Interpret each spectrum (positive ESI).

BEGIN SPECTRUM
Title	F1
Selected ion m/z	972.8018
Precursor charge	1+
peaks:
- 105.0700 | 35.8 "C8H9+"
- 107.0852 | 44.8 "C8H11+"
- 109.1013 | 49.3 "C8H13+"
- 121.1011 | 36.4 "C9H13+"
- 131.0851 | 25.0 "C10H11+"
- 133.1005 | 34.8 "C10H13+"
- 135.1171 | 29.7 "C10H15+"
- 145.1019 | 21.2 "C11H13+"
- 159.1170 | 31.0 "C12H15+"
- 173.1317 | 19.3 "C13H17+"
- 201.1641 | 41.1 "C15H21+"
- 649.5220 | 25.8
- 653.5533 | 100.0 "C46H71NO+•"
END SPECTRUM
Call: Ion formula C63H106NO6+; adduct and structure open. Confidence 0.99. RT 20.5 min. Energy setting: 30.

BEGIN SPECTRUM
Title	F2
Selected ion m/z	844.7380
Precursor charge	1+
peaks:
- 93.0697 | 16.4 "C7H9+"
- 95.0853 | 39.8 "C7H11+"
- 97.1009 | 13.7 "C7H13+"
- 107.0853 | 15.2 "C8H11+"
- 109.1009 | 26.2 "C8H13+"
- 111.1166 | 8.8 "C8H15+"
- 121.1009 | 26.9 "C9H13+"
- 123.1165 | 15.7 "C9H15+"
- 135.1167 | 26.3 "C10H15+"
- 137.1322 | 8.9 "C10H17+"
- 149.1323 | 13.9 "C11H17+"
- 163.1479 | 18.5 "C12H19+"
- 243.2103 | 11.0 "C18H27+"
- 261.2216 | 8.4 "C18H29O+"
- 299.2578 | 9.3 "C18H35O3+"
- 325.2735 | 16.5 "C20H37O3+"
- 547.4717 | 32.4 "C35H63O4+"
- 549.4874 | 57.8 "C35H65O4+"
- 559.4716 | 100.0 "C36H63O4+"
- 575.5032 | 20.9 "C37H67O4+"
- 585.4872 | 22.1 "C38H65O4+"
- 587.5028 | 41.1 "C38H67O4+"
END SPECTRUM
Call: Lipid: TG 50:4 (C53H94O6, [M+NH4]+). Sum composition; the individual chains are not resolved. RT 20.6 min. Energy setting: 30.

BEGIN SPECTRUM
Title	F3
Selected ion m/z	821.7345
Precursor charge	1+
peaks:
- 95.0854 | 41.2 "C7H11+"
- 96.0886 | 12.7
- 97.1009 | 27.2 "C7H13+"
- 109.1009 | 27.9 "C8H13+"
- 111.1166 | 16.4 "C8H15+"
- 121.1009 | 31.6 "C9H13+"
- 122.1048 | 12.7
- 123.1167 | 18.0 "C9H15+"
- 135.1166 | 25.3 "C10H15+"
- 149.1323 | 15.5 "C11H17+"
- 534.4601 | 38.6
- 535.4658 | 100.0 "C29H63N2O6+"
- 536.4718 | 80.2
- 549.4844 | 34.7
- 550.4881 | 40.3
- 561.4872 | 25.0 "C36H65O4+"
- 562.4902 | 56.6
- 563.4958 | 27.5
- 564.5011 | 21.7
- 576.5058 | 20.8
- 577.5093 | 35.2
- 578.5113 | 25.4
END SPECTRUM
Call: Ion formula C50H97N2O6+; adduct and structure open. This ion alone may not settle the call. Confidence 0.98. RT 20.6 min. Energy setting: 30.

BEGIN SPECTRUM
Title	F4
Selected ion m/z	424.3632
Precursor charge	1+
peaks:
- 88.1119 | 46.1
- 89.0598 | 97.4
- 102.1273 | 45.2
- 115.0392 | 39.2 "C5H7O3+"
- 133.0856 | 100.0
- 191.1224 | 48.1
- 239.1486 | 82.1 "C10H23O6+ (C12H27N lost)"
END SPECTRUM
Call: Ion formula C22H50NO6+; adduct and structure open. Likely class: Organooxygen compounds. Confidence 0.98. RT 20.6 min. Energy setting: 30.

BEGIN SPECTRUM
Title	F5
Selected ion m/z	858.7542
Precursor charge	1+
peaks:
- 93.0697 | 12.3 "C7H9+"
- 95.0853 | 50.0 "C7H11+"
- 97.1009 | 17.2 "C7H13+"
- 107.0852 | 13.3 "C8H11+"
- 109.1009 | 36.5 "C8H13+"
- 111.1166 | 11.8 "C8H15+"
- 121.1009 | 23.3 "C9H13+"
- 123.1166 | 23.0 "C9H15+"
- 135.1167 | 21.6 "C10H15+"
- 137.1324 | 13.4 "C10H17+"
- 149.1323 | 12.2 "C11H17+"
- 261.2206 | 14.0 "C18H29O+"
- 263.2374 | 13.5 "C18H31O+"
- 535.4722 | 14.7 "C34H63O4+"
- 559.4719 | 64.6 "C36H63O4+"
- 561.4874 | 100.0 "C36H65O4+"
- 563.5031 | 51.3 "C36H67O4+"
- 571.4714 | 10.2 "C37H63O4+"
- 573.4869 | 13.1 "C37H65O4+"
- 587.5044 | 23.3
- 599.5029 | 86.0 "C39H67O4+"
- 601.5179 | 10.2 "C39H69O4+"
END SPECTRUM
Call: triacylglycerol; TG 51:4; C54H96O6; [M+NH4]+. RT 20.6 min. Energy setting: 30.

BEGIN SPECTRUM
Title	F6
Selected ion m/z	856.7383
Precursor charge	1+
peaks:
- 91.0542 | 31.2 "C7H7+"
- 93.0697 | 28.4 "C7H9+"
- 95.0853 | 69.6 "C7H11+"
- 97.1009 | 24.6 "C7H13+"
- 105.0696 | 25.6 "C8H9+"
- 107.0852 | 26.9 "C8H11+"
- 109.1010 | 40.2 "C8H13+"
- 117.0696 | 24.7 "C9H9+"
- 119.0854 | 40.9 "C9H11+"
- 121.1009 | 34.6 "C9H13+"
- 131.0853 | 30.6 "C10H11+"
- 133.1012 | 29.7 "C10H13+"
- 135.1166 | 28.5 "C10H15+"
- 159.1163 | 26.4 "C12H15+"
- 161.1324 | 34.5 "C12H17+"
- 201.1635 | 42.2 "C15H21+"
- 313.2728 | 28.5 "C19H37O3+"
- 535.4702 | 33.6 "C34H63O4+"
- 537.4882 | 100.0 "C34H65O4+"
- 563.5039 | 53.9 "C36H67O4+"
- 571.4731 | 47.0
- 583.4732 | 38.3
END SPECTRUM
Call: triacylglycerol; TG 51:5; C54H94O6; [M+NH4]+. Sum composition; the individual chains are not resolved. RT 20.6 min. Energy setting: 30.

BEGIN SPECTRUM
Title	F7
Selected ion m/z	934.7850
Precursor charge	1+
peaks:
- 105.0695 | 27.3 "C8H9+"
- 107.0853 | 29.8 "C8H11+"
- 109.1010 | 40.1 "C8H13+"
- 117.0697 | 21.8 "C9H9+"
- 119.0852 | 33.5 "C9H11+"
- 121.1008 | 44.5 "C9H13+"
- 123.1168 | 17.4 "C9H15+"
- 131.0853 | 32.4 "C10H11+"
- 133.1008 | 28.1 "C10H13+"
- 135.1167 | 31.3 "C10H15+"
- 145.1010 | 24.3 "C11H13+"
- 147.1168 | 18.9 "C11H15+"
- 159.1165 | 22.8 "C12H15+"
- 161.1322 | 27.3 "C12H17+"
- 163.1478 | 21.1 "C12H19+"
- 173.1323 | 17.8 "C13H17+"
- 201.1636 | 30.3 "C15H21+"
- 611.5039 | 25.6 "C40H67O4+"
- 613.5184 | 37.3 "C40H69O4+"
- 615.5342 | 100.0 "C40H71O4+"
- 621.4854 | 17.3 "C41H65O4+"
- 639.5332 | 20.6 "C42H71O4+"
END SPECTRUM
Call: triacylglycerol; TG 57:8; C60H100O6; [M+NH4]+. Only the total of carbons and double bonds is known. RT 20.6 min. Energy setting: 30.

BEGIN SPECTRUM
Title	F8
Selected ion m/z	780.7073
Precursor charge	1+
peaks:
- 83.0853 | 8.4 "C6H11+"
- 85.1011 | 7.0 "C6H13+"
- 88.1119 | 6.9 "C5H14N+"
- 95.0853 | 19.6 "C7H11+"
- 97.1010 | 8.4 "C7H13+"
- 109.1009 | 15.7 "C8H13+"
- 111.1166 | 6.0 "C8H15+"
- 121.1008 | 4.5 "C9H13+"
- 123.1167 | 8.6 "C9H15+"
- 135.1169 | 6.1 "C10H15+"
- 137.1322 | 5.3 "C10H17+"
- 183.1747 | 4.1 "C12H23O+"
- 211.2054 | 12.0 "C14H27O+"
- 467.4115 | 4.8
- 495.4406 | 65.0 "C31H59O4+"
- 507.4406 | 20.4 "C32H59O4+"
- 521.4557 | 6.5 "C33H61O4+"
- 523.4728 | 3.9
- 535.4719 | 100.0 "C34H63O4+"
- 536.4767 | 9.1
- 549.4876 | 4.2 "C35H65O4+"
- 563.5035 | 16.7 "C36H67O4+"
END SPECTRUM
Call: Level 3: TG 45:1 | C48H90O6 | [M+NH4]+. RT 20.6 min. Energy setting: 30.

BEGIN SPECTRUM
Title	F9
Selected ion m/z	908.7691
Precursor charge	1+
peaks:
- 95.0853 | 34.8 "C7H11+"
- 97.1009 | 13.3 "C7H13+"
- 105.0697 | 13.0 "C8H9+"
- 107.0853 | 13.8 "C8H11+"
- 109.1009 | 19.6 "C8H13+"
- 117.0697 | 16.9 "C9H9+"
- 119.0853 | 17.2 "C9H11+"
- 121.1010 | 22.6 "C9H13+"
- 131.0854 | 20.7 "C10H11+"
- 133.1010 | 13.4 "C10H13+"
- 135.1166 | 21.4 "C10H15+"
- 145.1011 | 15.2 "C11H13+"
- 149.1322 | 10.2 "C11H17+"
- 159.1166 | 13.1 "C12H15+"
- 201.1635 | 33.3 "C15H21+"
- 267.2104 | 14.1 "C20H27+"
- 285.2210 | 11.3 "C20H29O+"
- 325.2735 | 23.5 "C20H37O3+"
- 339.2890 | 25.0 "C21H39O3+"
- 589.5184 | 100.0 "C38H69O4+"
- 609.4872 | 17.8 "C40H65O4+"
- 623.5025 | 20.6 "C41H67O4+"
END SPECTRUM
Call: triacylglycerol; TG 55:7; C58H98O6; [M+NH4]+. Sum composition; the individual chains are not resolved. RT 20.6 min. Energy setting: 30.

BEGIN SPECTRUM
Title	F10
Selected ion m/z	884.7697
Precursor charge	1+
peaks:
- 93.0697 | 30.2 "C7H9+"
- 95.0853 | 95.4 "C7H11+"
- 97.1009 | 31.7 "C7H13+"
- 107.0853 | 27.9 "C8H11+"
- 109.1009 | 56.4 "C8H13+"
- 119.0852 | 23.6 "C9H11+"
- 121.1009 | 43.4 "C9H13+"
- 123.1166 | 32.4 "C9H15+"
- 133.1009 | 21.6 "C10H13+"
- 135.1167 | 35.6 "C10H15+"
- 161.1323 | 24.3 "C12H17+"
- 287.2370 | 29.2 "C20H31O+"
- 561.4880 | 29.1 "C36H65O4+"
- 563.5027 | 93.4 "C36H67O4+"
- 564.5064 | 33.0
- 585.4874 | 100.0 "C38H65O4+"
- 587.5033 | 75.0 "C38H67O4+"
- 589.5179 | 43.8 "C38H69O4+"
- 597.4877 | 28.2 "C39H65O4+"
- 599.5015 | 30.5 "C39H67O4+"
- 601.5193 | 22.4 "C39H69O4+"
- 625.5186 | 82.1 "C41H69O4+"
END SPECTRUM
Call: Level 3: TG 53:5 | C56H98O6 | [M+NH4]+. Only the total of carbons and double bonds is known. RT 20.6 min. Energy setting: 30.

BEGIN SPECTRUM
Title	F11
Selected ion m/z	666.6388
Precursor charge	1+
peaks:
- 71.0856 | 45.5 "C5H11+"
- 83.0855 | 41.6 "C6H11+"
- 88.1119 | 30.2
- 97.1011 | 100.0 "C7H13+"
- 102.1274 | 67.4
- 111.1164 | 28.9 "C8H15+"
- 136.1690 | 27.6
- 248.2349 | 24.3
- 589.5906 | 35.9 "C40H77O2+ (C2H7NO2 lost)"
END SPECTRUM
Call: Ion formula C42H84NO4+; adduct and structure open. Confidence 0.99. RT 20.6 min. Energy setting: 30.

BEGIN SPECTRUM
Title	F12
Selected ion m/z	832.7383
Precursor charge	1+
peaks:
- 93.0696 | 6.4 "C7H9+"
- 95.0853 | 28.2 "C7H11+"
- 97.1009 | 12.5 "C7H13+"
- 109.1009 | 21.3 "C8H13+"
- 111.1166 | 8.5 "C8H15+"
- 121.1009 | 18.5 "C9H13+"
- 123.1167 | 12.4 "C9H15+"
- 135.1166 | 18.0 "C10H15+"
- 137.1321 | 6.5 "C10H17+"
- 149.1324 | 9.6 "C11H17+"
- 163.1480 | 6.3 "C12H19+"
- 251.2371 | 6.3 "C17H31O+"
- 325.2734 | 7.4 "C20H37O3+"
- 519.4417 | 8.1
- 533.4563 | 20.2 "C34H61O4+"
- 535.4720 | 45.8 "C34H63O4+"
- 547.4718 | 100.0 "C35H63O4+"
- 559.4711 | 10.8 "C36H63O4+"
- 561.4880 | 20.6 "C36H65O4+"
- 575.5034 | 25.2 "C37H67O4+"
- 587.5029 | 43.2 "C38H67O4+"
- 589.5192 | 26.8 "C38H69O4+"
END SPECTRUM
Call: Level 3: TG 49:3 | C52H94O6 | [M+NH4]+. RT 20.7 min. Energy setting: 30.

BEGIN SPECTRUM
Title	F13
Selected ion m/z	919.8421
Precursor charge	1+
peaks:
- 102.1273 | 100.0 "C6H16N+"
- 103.1311 | 23.2
- 109.1011 | 13.1 "C8H13+"
- 188.2019 | 13.2
- 216.8447 | 12.6
- 603.5467 | 14.7
- 701.8366 | 13.5
END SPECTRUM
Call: Ion formula C57H111N2O6+; adduct and structure open. This ion alone may not settle the call. Confidence 0.94. RT 20.7 min. Energy setting: 30.

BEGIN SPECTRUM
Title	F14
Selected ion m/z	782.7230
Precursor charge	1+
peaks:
- 83.0854 | 4.5 "C6H11+"
- 85.1009 | 2.7
- 95.0853 | 9.7 "C7H11+"
- 97.1009 | 5.2 "C7H13+"
- 109.1009 | 6.9 "C8H13+"
- 111.1166 | 5.6 "C8H15+"
- 123.1165 | 5.7 "C9H15+"
- 125.1322 | 2.5
- 137.1324 | 3.8
- 151.1479 | 2.1
- 495.4407 | 5.2 "C31H59O4+"
- 523.4717 | 100.0 "C33H63O4+"
- 524.4752 | 8.7
- 551.5030 | 5.0 "C35H67O4+"
END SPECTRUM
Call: Lipid: TG 45:0 (C48H92O6, [M+NH4]+). Sum composition; the individual chains are not resolved. RT 20.7 min. Energy setting: 30.

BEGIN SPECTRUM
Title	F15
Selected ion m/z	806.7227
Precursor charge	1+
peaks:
- 85.1010 | 3.9
- 95.0853 | 19.8 "C7H11+"
- 97.1010 | 11.8 "C7H13+"
- 102.1274 | 6.1
- 109.1010 | 12.8 "C8H13+"
- 111.1166 | 9.0 "C8H15+"
- 121.1007 | 4.5 "C9H13+"
- 123.1166 | 10.0 "C9H15+"
- 135.1168 | 4.3 "C10H15+"
- 137.1323 | 5.9 "C10H17+"
- 251.2366 | 4.2 "C17H31O+"
- 509.4561 | 15.7 "C32H61O4+"
- 521.4571 | 7.6
- 523.4710 | 36.8 "C33H63O4+"
- 524.4771 | 4.0
- 535.4718 | 21.0 "C34H63O4+"
- 537.4870 | 16.7 "C34H65O4+"
- 549.4874 | 100.0 "C35H65O4+"
- 550.4912 | 11.2
- 551.5014 | 5.2 "C35H67O4+"
- 563.5031 | 17.2 "C36H67O4+"
- 577.5178 | 4.9 "C37H69O4+"
END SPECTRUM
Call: Ion formula C50H96NO6+; adduct and structure open. Likely class: Glycerolipids. Confidence 1.00. RT 20.7 min. Energy setting: 30.

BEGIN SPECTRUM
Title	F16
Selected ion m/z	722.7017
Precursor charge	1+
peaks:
- 81.0700 | 8.4 "C6H9+"
- 83.0854 | 54.5 "C6H11+"
- 85.1010 | 30.8 "C6H13+"
- 95.0854 | 6.2 "C7H11+"
- 97.1010 | 100.0 "C7H13+"
- 99.1168 | 2.9
- 109.1013 | 6.5 "C8H13+"
- 111.1165 | 65.0 "C8H15+"
- 113.1325 | 3.2
- 115.0755 | 2.9
- 121.1007 | 4.0 "C9H13+"
- 123.1162 | 3.7
- 125.1321 | 31.0 "C9H17+"
- 135.1165 | 5.1 "C10H15+"
- 139.1118 | 3.3
- 139.1472 | 9.8 "C10H19+"
- 141.1634 | 2.8
- 149.1334 | 4.0
- 153.1638 | 4.4 "C11H21+"
- 177.1641 | 4.0 "C13H21+"
- 247.2409 | 10.2 "C18H31+"
- 265.2522 | 10.0 "C18H33O+"
END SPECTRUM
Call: Best ion formula, uncertain: C46H92NO4+. Confidence 0.85. RT 20.7 min. Energy setting: 30.

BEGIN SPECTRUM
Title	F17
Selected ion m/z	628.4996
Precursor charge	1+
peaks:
- 88.1113 | 30.5
- 89.0596 | 100.0 "C4H9O2+"
- 102.1281 | 37.1
- 133.0860 | 87.3 "C6H13O3+"
- 177.1114 | 52.8 "C8H17O4+"
- 199.1667 | 25.5
- 475.2323 | 22.1
END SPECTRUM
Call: Ion formula C32H70NO10+; adduct and structure open. Likely class: Organooxygen compounds. Confidence 0.96. RT 20.7 min. Energy setting: 30.

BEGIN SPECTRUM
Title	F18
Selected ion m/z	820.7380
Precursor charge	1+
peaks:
- 95.0853 | 35.7 "C7H11+"
- 97.1009 | 17.8 "C7H13+"
- 109.1009 | 24.9 "C8H13+"
- 111.1165 | 11.2 "C8H15+"
- 121.1011 | 16.1 "C9H13+"
- 123.1165 | 15.6 "C9H15+"
- 135.1166 | 16.9 "C10H15+"
- 137.1322 | 9.6 "C10H17+"
- 149.1321 | 9.1 "C11H17+"
- 251.2368 | 6.9 "C17H31O+"
- 507.4431 | 7.3
- 521.4564 | 29.0 "C33H61O4+"
- 523.4719 | 21.1 "C33H63O4+"
- 533.4565 | 13.0 "C34H61O4+"
- 535.4719 | 100.0 "C34H63O4+"
- 547.4714 | 28.1 "C35H63O4+"
- 549.4873 | 58.4 "C35H65O4+"
- 561.4872 | 49.5 "C36H65O4+"
- 563.5025 | 14.1 "C36H67O4+"
- 575.5028 | 40.2 "C37H67O4+"
- 577.5190 | 19.8 "C37H69O4+"
- 589.5171 | 14.3 "C38H69O4+"
END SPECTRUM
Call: Level 3: TG 48:2 | C51H94O6 | [M+NH4]+. Sum composition; the individual chains are not resolved. RT 20.7 min. Energy setting: 30.

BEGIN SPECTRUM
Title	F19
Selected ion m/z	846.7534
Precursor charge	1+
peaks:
- 93.0697 | 6.7 "C7H9+"
- 95.0853 | 35.0 "C7H11+"
- 97.1010 | 14.5 "C7H13+"
- 109.1009 | 24.4 "C8H13+"
- 111.1167 | 8.5 "C8H15+"
- 121.1010 | 15.5 "C9H13+"
- 123.1166 | 18.0 "C9H15+"
- 135.1166 | 13.8 "C10H15+"
- 137.1324 | 8.8 "C10H17+"
- 149.1323 | 8.8 "C11H17+"
- 263.2362 | 13.3 "C18H31O+"
- 547.4715 | 34.5 "C35H63O4+"
- 549.4876 | 89.7 "C35H65O4+"
- 559.4721 | 7.6 "C36H63O4+"
- 561.4873 | 100.0 "C36H65O4+"
- 562.4894 | 7.4
- 573.4864 | 10.3 "C37H65O4+"
- 575.5026 | 19.2 "C37H67O4+"
- 587.5032 | 69.0 "C38H67O4+"
- 588.5057 | 7.3
- 589.5190 | 10.9 "C38H69O4+"
- 601.5180 | 16.7 "C39H69O4+"
END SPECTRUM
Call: triacylglycerol; TG 50:3; C53H96O6; [M+NH4]+. Sum composition; the individual chains are not resolved. RT 20.7 min. Energy setting: 30.

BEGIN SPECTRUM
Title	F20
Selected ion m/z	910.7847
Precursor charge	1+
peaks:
- 95.0853 | 63.3 "C7H11+"
- 97.1010 | 20.5 "C7H13+"
- 105.0697 | 14.8 "C8H9+"
- 107.0852 | 23.9 "C8H11+"
- 109.1009 | 40.8 "C8H13+"
- 119.0852 | 20.0 "C9H11+"
- 121.1010 | 40.0 "C9H13+"
- 123.1167 | 20.0 "C9H15+"
- 133.1010 | 22.0 "C10H13+"
- 135.1167 | 38.0 "C10H15+"
- 149.1322 | 22.2 "C11H17+"
- 161.1323 | 21.9 "C12H17+"
- 175.1480 | 15.3 "C13H19+"
- 265.2525 | 14.8 "C18H33O+"
- 287.2368 | 30.8 "C20H31O+"
- 587.5032 | 30.5 "C38H67O4+"
- 589.5185 | 99.8 "C38H69O4+"
- 597.4872 | 18.8 "C39H65O4+"
- 611.5029 | 71.9 "C40H67O4+"
- 613.5193 | 36.1 "C40H69O4+"
- 615.5333 | 24.0 "C40H71O4+"
- 625.5189 | 100.0 "C41H69O4+"
END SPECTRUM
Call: [M+NH4]+ of TG 55:6, C58H100O6 (rule-based lipid annotation). RT 20.7 min. Energy setting: 30.

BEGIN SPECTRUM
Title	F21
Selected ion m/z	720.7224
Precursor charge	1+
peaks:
- 81.0701 | 62.0 "C6H9+"
- 83.0857 | 56.2 "C6H11+"
- 95.0857 | 100.0 "C7H11+"
- 97.1014 | 65.0 "C7H13+"
- 109.1012 | 67.5 "C8H13+"
- 111.1167 | 32.1 "C8H15+"
- 123.1174 | 40.1 "C9H15+"
- 125.1322 | 30.2 "C9H17+"
- 151.1491 | 20.7
- 239.0289 | 24.6
- 341.9731 | 26.3
- 345.1018 | 25.1
END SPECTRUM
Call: Best ion formula, uncertain: C47H94NO3+. Confidence 0.57. RT 20.8 min. Energy setting: 30.

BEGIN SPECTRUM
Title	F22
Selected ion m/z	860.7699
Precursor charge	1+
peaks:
- 95.0853 | 30.4 "C7H11+"
- 97.1009 | 10.6 "C7H13+"
- 107.0852 | 5.1 "C8H11+"
- 109.1009 | 18.2 "C8H13+"
- 111.1165 | 7.7 "C8H15+"
- 121.1010 | 8.9 "C9H13+"
- 123.1167 | 14.1 "C9H15+"
- 135.1167 | 10.0 "C10H15+"
- 137.1322 | 8.0 "C10H17+"
- 149.1325 | 6.7 "C11H17+"
- 151.1480 | 5.9 "C11H19+"
- 263.2362 | 10.2 "C18H31O+"
- 265.2525 | 9.5 "C18H33O+"
- 561.4874 | 100.0 "C36H65O4+"
- 562.4908 | 7.1
- 563.5028 | 84.7 "C36H67O4+"
- 564.5074 | 6.2
- 573.4875 | 8.3 "C37H65O4+"
- 575.5024 | 9.9 "C37H67O4+"
- 589.5181 | 12.7 "C38H69O4+"
- 601.5185 | 88.0 "C39H69O4+"
- 602.5217 | 5.5
END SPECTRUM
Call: Lipid: TG 51:3 (C54H98O6, [M+NH4]+). RT 20.8 min. Energy setting: 30.

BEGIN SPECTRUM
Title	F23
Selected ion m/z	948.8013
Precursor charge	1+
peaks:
- 102.1276 | 15.5
- 105.0699 | 15.9 "C8H9+"
- 107.0859 | 21.1 "C8H11+"
- 109.1013 | 14.9 "C8H13+"
- 117.0704 | 16.7 "C9H9+"
- 119.0856 | 31.3 "C9H11+"
- 121.1013 | 24.5 "C9H13+"
- 123.1168 | 12.5 "C9H15+"
- 131.0855 | 30.1 "C10H11+"
- 133.1013 | 23.5 "C10H13+"
- 135.1170 | 15.6 "C10H15+"
- 145.1010 | 26.0 "C11H13+"
- 159.1175 | 18.6
- 161.1330 | 12.3 "C12H17+"
- 173.1326 | 16.7 "C13H17+"
- 201.1636 | 37.0 "C15H21+"
- 341.3060 | 21.3 "C24H39N+•"
- 363.2880 | 12.6 "C23H39O3+"
- 625.5192 | 20.8 "C41H69O4+"
- 627.5426 | 13.2
- 629.5507 | 100.0 "C41H73O4+"
- 647.5079 | 20.6
END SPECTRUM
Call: Ion formula C61H106NO6+; adduct and structure open. Confidence 1.00. RT 20.8 min. Energy setting: 30.

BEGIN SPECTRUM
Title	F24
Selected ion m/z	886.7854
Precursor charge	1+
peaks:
- 93.0696 | 10.7 "C7H9+"
- 95.0853 | 42.0 "C7H11+"
- 97.1009 | 15.8 "C7H13+"
- 107.0852 | 10.4 "C8H11+"
- 109.1009 | 30.7 "C8H13+"
- 111.1166 | 9.4 "C8H15+"
- 121.1010 | 18.7 "C9H13+"
- 123.1166 | 17.3 "C9H15+"
- 135.1167 | 14.4 "C10H15+"
- 149.1322 | 10.9 "C11H17+"
- 163.1480 | 9.7 "C12H19+"
- 265.2521 | 12.9 "C18H33O+"
- 289.2524 | 8.4 "C20H33O+"
- 563.5032 | 39.6 "C36H67O4+"
- 587.5032 | 100.0 "C38H67O4+"
- 588.5081 | 10.2
- 589.5186 | 72.9 "C38H69O4+"
- 591.5357 | 18.2
- 599.5030 | 38.4 "C39H67O4+"
- 601.5181 | 28.4 "C39H69O4+"
- 603.5347 | 15.4 "C39H71O4+"
- 627.5338 | 30.1 "C41H71O4+"
END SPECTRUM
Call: triacylglycerol; TG 53:4; C56H100O6; [M+NH4]+. RT 20.8 min. Energy setting: 30.

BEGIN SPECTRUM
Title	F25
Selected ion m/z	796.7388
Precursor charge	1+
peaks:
- 85.1009 | 4.5 "C6H13+"
- 95.0853 | 19.0 "C7H11+"
- 97.1010 | 9.3 "C7H13+"
- 109.1009 | 12.1 "C8H13+"
- 111.1166 | 8.5 "C8H15+"
- 123.1166 | 9.2 "C9H15+"
- 125.1322 | 3.1
- 137.1324 | 5.4 "C10H17+"
- 151.1483 | 2.9
- 211.2057 | 3.8
- 225.2216 | 2.0
- 239.2365 | 2.3
- 509.4562 | 32.7 "C32H61O4+"
- 510.4591 | 3.1
- 523.4719 | 39.8 "C33H63O4+"
- 524.4760 | 3.3
- 537.4876 | 100.0 "C34H65O4+"
- 538.4918 | 8.4
- 551.5034 | 31.3 "C35H67O4+"
- 552.5078 | 3.0
END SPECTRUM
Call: [M+NH4]+ of TG 46:0, C49H94O6 (rule-based lipid annotation). Only the total of carbons and double bonds is known. RT 20.8 min. Energy setting: 30.

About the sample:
MS platform: Thermo Orbitrap ID-X Tribrid
Method: positive mode lipidomics, C18
Run type: pooled QC
Sample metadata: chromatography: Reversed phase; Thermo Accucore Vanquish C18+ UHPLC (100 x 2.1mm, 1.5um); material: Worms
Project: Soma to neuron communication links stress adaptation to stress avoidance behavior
